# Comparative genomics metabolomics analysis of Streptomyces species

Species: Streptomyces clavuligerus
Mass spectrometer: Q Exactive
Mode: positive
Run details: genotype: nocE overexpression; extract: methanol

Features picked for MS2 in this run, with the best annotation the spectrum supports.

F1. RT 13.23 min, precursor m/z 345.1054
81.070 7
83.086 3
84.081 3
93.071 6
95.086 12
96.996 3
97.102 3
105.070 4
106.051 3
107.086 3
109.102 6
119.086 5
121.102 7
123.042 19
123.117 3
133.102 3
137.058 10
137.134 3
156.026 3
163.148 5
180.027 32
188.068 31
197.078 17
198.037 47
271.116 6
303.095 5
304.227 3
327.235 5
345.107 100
C15H18N2NaO6+; most likely C15H18N2O6 as [M+Na]+. No structure assigned. Likely class: Carboxylic acids and derivatives. (p = 0.98).
Chance of each structure for C15H18N2O6 [M+Na]+: CC(=O)NC(CC(=O)O)C(=O)NC(Cc1ccccc1)C(=O)O (in silico) 0.11; CC(=O)NC(CC(=O)NC(Cc1ccccc1)C(=O)O)C(=O)O (in silico) 0.03; not listed 0.86
Peaks: 345.107: C15H18N2NaO6+ precursor; 303.095: C13H16N2NaO5+ loss of C2H2O; 198.037: C6H9NNaO5+ loss of C9H9NO; 197.078: C8H14NaO4+ loss of C7H4N2O2; 188.068: C9H11NNaO2+ loss of C6H7NO4; 180.027: C6H7NNaO4+ loss of C9H11NO2; 156.026: C4H7NNaO4+ loss of C11H11NO2; 137.058: C6H10NaO2+; 133.102: C10H13+; 123.117: C9H15+; 123.042: C5H8NaO2+; 121.102: C9H13+; 119.086: C9H11+; 109.102: C8H13+; 107.086: C8H11+; 106.051: C3H8NO3+; 105.070: C8H9+; 97.102: C7H13+; 95.086: C7H11+; 93.071: C7H9+; 84.081: C5H10N+; 83.086: C6H11+; 81.070: C6H9+

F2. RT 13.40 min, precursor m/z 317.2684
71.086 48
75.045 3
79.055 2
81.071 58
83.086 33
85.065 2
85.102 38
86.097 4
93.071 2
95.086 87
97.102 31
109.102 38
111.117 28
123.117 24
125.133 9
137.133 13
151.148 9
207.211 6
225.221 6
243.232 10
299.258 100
Lipid MG 15:0 (C18H36O4, [M+H]+); chains and positions are not fixed. (p = 0.97).
Peaks: 299.258: C18H35O3+ loss of H2O; 243.232: C15H31O2+ loss of C3H6O2; 225.221: C15H29O+ loss of C3H8O3; 207.211: C15H27+ loss of C3H10O4; 151.148: C11H19+ loss of C7H18O4; 137.133: C10H17+ loss of C8H20O4; 125.133: C9H17+ loss of C9H20O4; 123.117: C9H15+ loss of C9H22O4; 111.117: C8H15+; 109.102: C8H13+; 97.102: C7H13+; 95.086: C7H11+; 85.102: C6H13+; 83.086: C6H11+; 81.071: C6H9+; 71.086: C5H11+

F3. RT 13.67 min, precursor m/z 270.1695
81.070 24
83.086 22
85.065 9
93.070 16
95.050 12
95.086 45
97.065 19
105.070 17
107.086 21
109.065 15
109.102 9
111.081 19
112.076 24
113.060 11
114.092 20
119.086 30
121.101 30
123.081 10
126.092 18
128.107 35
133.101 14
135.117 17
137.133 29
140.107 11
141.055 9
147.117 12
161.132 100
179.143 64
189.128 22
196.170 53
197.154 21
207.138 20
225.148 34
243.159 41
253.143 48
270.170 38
The ion is C14H24NO4+. (p = 1.00).
Peaks: 270.170: C14H24NO4+ precursor; 253.143: C14H21O4+ loss of NH3; 243.159: C13H23O4+ loss of HCN; 207.138: C13H19O2+ loss of CH5NO2; 197.154: C12H21O2+ loss of C2H3NO2; 196.170: C12H22NO+ loss of C2H2O3; 189.128: C13H17O+ loss of CH7NO3; 179.143: C12H19O+ loss of C2H5NO3; 161.132: C12H17+ loss of C2H7NO4; 147.117: C11H15+ loss of C3H9NO4; 141.055: C7H9O3+ loss of C7H15NO; 137.133: C10H17+ loss of C4H7NO4; 135.117: C10H15+ loss of C4H9NO4; 133.101: C10H13+ loss of C4H11NO4; 123.081: C8H11O+ loss of C6H13NO3; 121.101: C9H13+ loss of C5H11NO4; 119.086: C9H11+ loss of C5H13NO4; 113.060: C6H9O2+ loss of C8H15NO2; 111.081: C7H11O+ loss of C7H13NO3; 109.102: C8H13+ loss of C6H11NO4; 109.065: C7H9O+ loss of C7H15NO3; 107.086: C8H11+ loss of C6H13NO4; 105.070: C8H9+ loss of C6H15NO4; 97.065: C6H9O+ loss of C8H15NO3; 95.086: C7H11+ loss of C7H13NO4; 95.050: C6H7O+ loss of C8H17NO3; 93.070: C7H9+ loss of C7H15NO4; 85.065: C5H9O+ loss of C9H15NO3; 83.086: C6H11+ loss of C8H13NO4; 81.070: C6H9+ loss of C8H15NO4

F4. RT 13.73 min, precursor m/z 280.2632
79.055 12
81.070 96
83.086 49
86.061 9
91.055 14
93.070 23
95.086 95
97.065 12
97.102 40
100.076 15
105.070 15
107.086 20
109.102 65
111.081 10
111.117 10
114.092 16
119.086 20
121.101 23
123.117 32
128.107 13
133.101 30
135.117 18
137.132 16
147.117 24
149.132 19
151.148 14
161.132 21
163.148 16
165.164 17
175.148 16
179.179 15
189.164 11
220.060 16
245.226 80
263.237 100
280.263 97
The ion is C18H34NO+. Likely class: Fatty Acyls. (p = 0.99).
Peaks: 280.263: C18H34NO+ precursor; 263.237: C18H31O+ loss of NH3; 245.226: C18H29+ loss of H2O + NH3; 179.179: C13H23+ loss of C5H11NO; 165.164: C12H21+ loss of C6H13NO; 163.148: C12H19+ loss of C6H15NO; 151.148: C11H19+ loss of C7H15NO; 149.132: C11H17+ loss of C7H17NO; 147.117: C11H15+ loss of C7H19NO; 137.132: C10H17+ loss of C8H17NO; 135.117: C10H15+ loss of C8H19NO; 133.101: C10H13+ loss of C8H21NO; 128.107: C7H14NO+ loss of C11H20; 123.117: C9H15+ loss of C9H19NO; 121.101: C9H13+ loss of C9H21NO; 119.086: C9H11+ loss of C9H23NO; 114.092: C6H12NO+ loss of C12H22; 111.117: C8H15+ loss of C10H19NO; 111.081: C7H11O+ loss of C11H23N; 109.102: C8H13+ loss of C10H21NO; 107.086: C8H11+ loss of C10H23NO; 105.070: C8H9+ loss of C10H25NO; 100.076: C5H10NO+ loss of C13H24; 97.102: C7H13+ loss of C11H21NO; 97.065: C6H9O+ loss of C12H25N; 95.086: C7H11+ loss of C11H23NO; 93.070: C7H9+ loss of C11H25NO; 91.055: C7H7+ loss of C11H27NO; 86.061: C4H8NO+ loss of C14H26; 83.086: C6H11+ loss of C12H23NO; 81.070: C6H9+ loss of C12H25NO; 79.055: C6H7+

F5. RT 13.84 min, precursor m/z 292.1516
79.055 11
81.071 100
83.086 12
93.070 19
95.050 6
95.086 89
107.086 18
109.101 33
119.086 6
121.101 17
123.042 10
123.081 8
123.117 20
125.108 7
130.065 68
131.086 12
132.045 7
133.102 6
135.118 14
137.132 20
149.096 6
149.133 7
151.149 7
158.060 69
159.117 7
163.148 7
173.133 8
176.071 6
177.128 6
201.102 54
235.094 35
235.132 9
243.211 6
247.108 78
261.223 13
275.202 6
The ion is C14H23NNaO4+. This ion alone may not settle the call. (p = 0.91).
Peaks: 235.094: C11H16NaO4+ loss of C3H7N; 177.128: C12H17O+ loss of C2H6NNaO3; 173.133: C13H17+ loss of CH6NNaO4; 163.148: C12H19+ loss of C2H4NNaO4; 159.117: C12H15+ loss of C2H8NNaO4; 158.060: C10H8NO+ loss of C4H15NaO3; 151.149: C11H19+ loss of C3H4NNaO4; 149.133: C11H17+ loss of C3H6NNaO4; 149.096: C10H13O+ loss of C4H10NNaO3; 137.132: C10H17+ loss of C4H6NNaO4; 135.118: C10H15+ loss of C4H8NNaO4; 133.102: C10H13+ loss of C4H10NNaO4; 132.045: C8H6NO+ loss of C6H17NaO3; 131.086: C10H11+ loss of C4H12NNaO4; 130.065: C9H8N+ loss of C5H15NaO4; 123.117: C9H15+ loss of C5H8NNaO4; 123.081: C8H11O+ loss of C6H12NNaO3; 123.042: C5H8NaO2+ loss of C9H15NO2; 121.101: C9H13+ loss of C5H10NNaO4; 119.086: C9H11+ loss of C5H12NNaO4; 109.101: C8H13+ loss of C6H10NNaO4; 107.086: C8H11+ loss of C6H12NNaO4; 95.086: C7H11+ loss of C7H12NNaO4; 95.050: C6H7O+ loss of C8H16NNaO3; 93.070: C7H9+ loss of C7H14NNaO4; 83.086: C6H11+; 81.071: C6H9+; 79.055: C6H7+
